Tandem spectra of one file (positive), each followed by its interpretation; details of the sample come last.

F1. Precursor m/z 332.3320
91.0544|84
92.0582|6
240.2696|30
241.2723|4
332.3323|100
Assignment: Benzyl-dimethyl-tetradecylammonium, CCCCCCCCCCCCCC[N+](C)(C)Cc1ccccc1 or a close isomer (C23H42N, [M]+). Likely class: Benzene and substituted derivatives. RT = 767 s.
Candidates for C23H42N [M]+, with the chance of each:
Benzyl-dimethyl-tetradecylammonium, CCCCCCCCCCCCCC[N+](C)(C)Cc1ccccc1, p=0.95
none of these, p=0.05
Fragment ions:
332.3323 = C23H42N+ precursor
240.2696 = C16H34N+ (C7H8 lost)
91.0544 = C7H7+

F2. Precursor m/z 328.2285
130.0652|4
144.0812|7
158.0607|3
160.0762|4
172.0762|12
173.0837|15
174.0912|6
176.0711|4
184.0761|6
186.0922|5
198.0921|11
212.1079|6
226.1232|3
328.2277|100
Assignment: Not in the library, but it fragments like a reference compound (CCCCCCC=CCc1c(C)c(O)c2ccccc2[n+]1[O-]) offset by +28.0313 = +C2H4. Formula C21H29NO2, [M+H]+. RT = 745 s.
Fragment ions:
328.2277 = C21H30NO2+ precursor
226.1232 = C15H16NO+ (C6H14O lost)
212.1079 = C14H14NO+ (C7H16O lost)
198.0921 = C13H12NO+ (C8H18O lost)
186.0922 = C12H12NO+ (C9H18O lost)
184.0761 = C12H10NO+ (C9H20O lost)
176.0711 = C10H10NO2+ (C11H20 lost)
174.0912 = C11H12NO+ (C10H18O lost)
173.0837 = C11H11NO+•
172.0762 = C11H10NO+ (C10H20O lost)
160.0762 = C10H10NO+ (C11H20O lost)
158.0607 = C10H8NO+ (C11H22O lost)
144.0812 = C10H10N+ (C11H20O2 lost)
130.0652 = C9H8N+ (C12H22O2 lost)

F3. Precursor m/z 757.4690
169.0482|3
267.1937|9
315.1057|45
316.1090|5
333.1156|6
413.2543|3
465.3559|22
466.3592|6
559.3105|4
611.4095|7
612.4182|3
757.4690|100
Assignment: Likely formula C38H70O13 ([M+Na]+, ion C38H70NaO13+). Likely class: Fatty Acyls. RT = 955 s.
Candidates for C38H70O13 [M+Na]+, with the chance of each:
CCCCCCCCCCCC(CC(=O)OC(CCCCCCCCC)CC(=O)O)OC1OC(C)C(O)C(O)C1OC1OC(C)C(O)C(O)C1O (in silico), p=0.21
none of these, p=0.79
Fragment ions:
757.4690 = C38H70NaO13+ precursor
611.4095 = C32H60NaO9+ (C6H10O4 lost)
333.1156 = C12H22NaO9+
169.0482 = C6H10NaO4+

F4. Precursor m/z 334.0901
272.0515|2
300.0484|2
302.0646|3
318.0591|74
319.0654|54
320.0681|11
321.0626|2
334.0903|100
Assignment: Likely formula C20H15NO2S ([M+H]+, ion C20H16NO2S+). RT = 663 s.
Fragment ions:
334.0903 = C20H16NO2S+ precursor
319.0654 = C19H13NO2S+•
318.0591 = C19H12NO2S+ (CH4 lost)
302.0646 = C19H12NOS+ (CH4O lost)

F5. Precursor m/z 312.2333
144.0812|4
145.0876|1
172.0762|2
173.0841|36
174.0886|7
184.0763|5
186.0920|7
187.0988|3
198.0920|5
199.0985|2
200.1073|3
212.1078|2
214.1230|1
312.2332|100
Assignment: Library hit: CCCCCCCCC=CCc1[nH]c2ccccc2c(=O)c1C; C21H29NO; [M+H]+. The spectrum does not place double bonds or branches. RT = 755 s.
Fragment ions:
312.2332 = C21H30NO+ precursor
214.1230 = C14H16NO+ (C7H14 lost)
212.1078 = C14H14NO+ (C7H16 lost)
200.1073 = C13H14NO+ (C8H16 lost)
198.0920 = C13H12NO+ (C8H18 lost)
186.0920 = C12H12NO+ (C9H18 lost)
184.0763 = C12H10NO+ (C9H20 lost)
173.0841 = C11H11NO+•
172.0762 = C11H10NO+ (C10H20 lost)
144.0812 = C10H10N+ (C11H20O lost)

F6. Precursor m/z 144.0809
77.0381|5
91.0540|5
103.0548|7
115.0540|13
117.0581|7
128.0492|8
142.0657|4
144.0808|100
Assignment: Ion formula C10H10N+; adduct and structure open. RT = 659 s.
Fragment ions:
144.0808 = C10H10N+ precursor
128.0492 = C9H6N+ (CH4 lost)
117.0581 = C8H7N+•
115.0540 = C9H7+ (CH3N lost)
103.0548 = C8H7+ (C2H3N lost)
91.0540 = C7H7+ (C3H3N lost)
77.0381 = C6H5+ (C4H5N lost)

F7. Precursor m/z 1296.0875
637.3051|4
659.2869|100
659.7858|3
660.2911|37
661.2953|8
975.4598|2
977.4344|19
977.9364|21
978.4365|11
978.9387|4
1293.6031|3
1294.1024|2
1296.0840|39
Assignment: Unassigned. RT = 946 s

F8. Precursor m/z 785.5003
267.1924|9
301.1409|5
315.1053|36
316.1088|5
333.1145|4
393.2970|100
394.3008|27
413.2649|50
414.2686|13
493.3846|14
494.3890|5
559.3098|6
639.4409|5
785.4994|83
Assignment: Likely formula C40H74O13 ([M+Na]+, ion C40H74NaO13+). Likely class: Fatty Acyls. RT = 1068 s.
Candidates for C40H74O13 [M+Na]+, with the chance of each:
CCCCCCCCCCCC(CC(=O)O)OC(=O)CC(CCCCCCCCCCC)OC1OC(C)C(O)C(O)C1OC1OC(C)C(O)C(O)C1O, p=0.31
CCCCCCCCCCCC(O)CC(=O)C(C(=O)O)(C(O)CCCCCCCCCCC)C1OC(C)C(O)C(O)C1OC1OC(C)C(O)C(O)C1O, p=0.03
none of these, p=0.66
Fragment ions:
785.4994 = C40H74NaO13+ precursor
639.4409 = C34H64NaO9+ (C6H10O4 lost)
493.3846 = C28H54NaO5+
393.2970 = C22H42NaO4+
315.1053 = C12H20NaO8+
267.1924 = C14H28NaO3+

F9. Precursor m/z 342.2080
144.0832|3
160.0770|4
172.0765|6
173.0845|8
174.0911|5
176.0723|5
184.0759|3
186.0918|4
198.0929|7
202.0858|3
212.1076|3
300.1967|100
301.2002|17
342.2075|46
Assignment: Ion formula C21H28NO3+; adduct and structure open. Likely class: Quinolines and derivatives. RT = 745 s.
Fragment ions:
342.2075 = C21H28NO3+ precursor
300.1967 = C19H26NO2+ (C2H2O lost)
198.0929 = C13H12NO+ (C8H16O2 lost)
174.0911 = C11H12NO+ (C10H16O2 lost)
172.0765 = C11H10NO+ (C10H18O2 lost)

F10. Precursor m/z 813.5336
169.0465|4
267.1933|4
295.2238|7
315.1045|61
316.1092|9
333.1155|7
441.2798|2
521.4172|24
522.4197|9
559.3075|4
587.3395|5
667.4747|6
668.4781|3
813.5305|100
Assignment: Likely formula C42H78O13 ([M+Na]+, ion C42H78NaO13+). RT = 1115 s.
Candidates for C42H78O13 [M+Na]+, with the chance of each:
CCCCCCCCCCCCCC(CC(=O)O)OC(=O)CC(CCCCCCCCCCC)OC1OC(C)C(O)C(O)C1OC1OC(C)C(O)C(O)C1O (in silico), p=0.08
CCCCCCCCCCCCCC(CC(=O)OC(CCCCCCCCCCC)CC(=O)O)OC1OC(C)C(O)C(O)C1OC1OC(C)C(O)C(O)C1O (in silico), p=0.05
none of these, p=0.87
Fragment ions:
813.5305 = C42H78NaO13+ precursor
667.4747 = C36H68NaO9+ (C6H10O4 lost)
559.3075 = C26H48NaO11+
333.1155 = C12H22NaO9+
315.1045 = C12H20NaO8+
295.2238 = C16H32NaO3+
267.1933 = C14H28NaO3+
169.0465 = C6H10NaO4+

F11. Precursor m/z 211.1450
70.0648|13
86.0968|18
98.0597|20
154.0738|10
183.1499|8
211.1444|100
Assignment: C11H18N2O2, [M+H]+: Cyclo(proline-leucine) or an isomer (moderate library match). CC(C)CC1NC(=O)C2CCCN2C1=O. Belongs to Organic acids and derivatives > Carboxylic acids and derivatives. RT = 949 s.
Fragment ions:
211.1444 = C11H19N2O2+ precursor
183.1499 = C10H19N2O+ (CO lost)
154.0738 = C7H10N2O2+•
98.0597 = C5H8NO+ (C6H11NO lost)
86.0968 = C5H12N+ (C6H7NO2 lost)
70.0648 = C4H8N+ (C7H11NO2 lost)

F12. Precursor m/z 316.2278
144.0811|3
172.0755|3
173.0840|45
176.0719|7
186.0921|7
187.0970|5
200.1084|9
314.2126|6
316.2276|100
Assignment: Likely formula C20H29NO2 ([M+H]+, ion C20H30NO2+). Likely class: Quinolines and derivatives. RT = 736 s.
Candidates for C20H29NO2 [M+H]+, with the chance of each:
2-decyl-1-hydroxy-3-methylquinolin-4-one, CCCCCCCCCCc1c(C)c(=O)c2ccccc2n1O, p=0.25
3-decyl-1-hydroxy-2-methylquinolin-4-one, CCCCCCCCCCc1c(C)n(O)c2ccccc2c1=O, p=0.07
1-methoxy-3-methyl-2-nonylquinolin-4-one, CCCCCCCCCc1c(C)c(=O)c2ccccc2n1OC, p=0.06
none of these, p=0.62
Fragment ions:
316.2276 = C20H30NO2+ precursor
200.1084 = C13H14NO+ (C7H16O lost)
186.0921 = C12H12NO+ (C8H18O lost)
176.0719 = C10H10NO2+ (C10H20 lost)
173.0840 = C11H11NO+•
172.0755 = C11H10NO+ (C9H20O lost)
144.0811 = C10H10N+ (C10H20O2 lost)

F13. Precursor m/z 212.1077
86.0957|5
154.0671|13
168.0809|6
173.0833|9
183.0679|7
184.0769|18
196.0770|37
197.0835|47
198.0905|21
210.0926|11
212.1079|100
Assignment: Ion C14H14NO+; neutral C14H13NO, RDBE 9; structure open. RT = 660 s.
Fragment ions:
212.1079 = C14H14NO+ precursor
198.0905 = C13H12NO+ (CH2 lost)
197.0835 = C13H11NO+•
196.0770 = C13H10NO+ (CH4 lost)
184.0769 = C12H10NO+ (C2H4 lost)
183.0679 = C12H9NO+•
173.0833 = C11H11NO+•
168.0809 = C12H10N+ (C2H4O lost)

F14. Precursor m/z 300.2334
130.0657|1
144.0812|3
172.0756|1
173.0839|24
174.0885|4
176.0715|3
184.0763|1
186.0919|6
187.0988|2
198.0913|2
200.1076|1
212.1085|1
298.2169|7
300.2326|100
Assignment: Likely formula C20H29NO ([M+H]+, ion C20H30NO+). Likely class: Quinolines and derivatives. RT = 739 s.
Candidates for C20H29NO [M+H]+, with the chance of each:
2-decyl-3-methyl-1H-quinolin-4-one, CCCCCCCCCCc1[nH]c2ccccc2c(=O)c1C (in silico), p=0.19
2-Undecyl-4(1H)-quinolinone, CCCCCCCCCCCc1cc(=O)c2ccccc2[nH]1, p=0.04
CCCCCCCCCCc1cc(OC)c2ccccc2n1, p=0.04
2-(6,7-dimethyloctyl)-3-methyl-1H-quinolin-4-one, Cc1c(CCCCCC(C)C(C)C)[nH]c2ccccc2c1=O, p=0.04
1-methyl-2-n-decylquinolin-4(1h)-one, CCCCCCCCCCc1cc(=O)c2ccccc2n1C, p=0.03
none of these, p=0.66
Fragment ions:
300.2326 = C20H30NO+ precursor
200.1076 = C13H14NO+ (C7H16 lost)
186.0919 = C12H12NO+ (C8H18 lost)
173.0839 = C11H11NO+•
172.0756 = C11H10NO+ (C9H20 lost)
144.0812 = C10H10N+ (C10H20O lost)

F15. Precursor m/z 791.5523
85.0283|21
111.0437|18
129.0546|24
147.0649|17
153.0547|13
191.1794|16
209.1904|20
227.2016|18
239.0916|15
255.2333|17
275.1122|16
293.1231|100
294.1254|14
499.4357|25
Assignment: Likely formula C42H78O13 ([M+H]+, ion C42H79O13+). RT = 1116 s.
Candidates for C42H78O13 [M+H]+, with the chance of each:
CCCCCCCCCCCCCC(CC(=O)O)OC(=O)CC(CCCCCCCCCCC)OC1OC(C)C(O)C(O)C1OC1OC(C)C(O)C(O)C1O (in silico), p=0.09
CCCCCCCCCCCCCC(CC(=O)OC(CCCCCCCCCCC)CC(=O)O)OC1OC(C)C(O)C(O)C1OC1OC(C)C(O)C(O)C1O (in silico), p=0.03
none of these, p=0.88
Fragment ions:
499.4357 = C30H59O5+
293.1231 = C12H21O8+
275.1122 = C12H19O7+
255.2333 = C16H31O2+
239.0916 = C12H15O5+
227.2016 = C14H27O2+
209.1904 = C14H25O+
191.1794 = C14H23+
153.0547 = C8H9O3+
147.0649 = C6H11O4+
129.0546 = C6H9O3+
111.0437 = C6H7O2+
85.0283 = C4H5O2+

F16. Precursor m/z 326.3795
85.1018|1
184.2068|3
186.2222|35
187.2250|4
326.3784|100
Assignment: Didecyl-dimethylammonium, CCCCCCCCCC[N+](C)(C)CCCCCCCCCC or a close isomer (C22H48N, [M]+). Likely class: Organonitrogen compounds. RT = 807 s.
Candidates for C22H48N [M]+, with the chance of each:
Didecyl-dimethylammonium, CCCCCCCCCC[N+](C)(C)CCCCCCCCCC, p=0.96
none of these, p=0.04
Fragment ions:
326.3784 = C22H48N+ precursor
186.2222 = C12H28N+ (C10H20 lost)
184.2068 = C12H26N+ (C10H22 lost)

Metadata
Sample origin: Burkholderia thailandensis
MS platform: impact II
Run details: extract: ethyl acetate (100%); material: bacterial culture extract
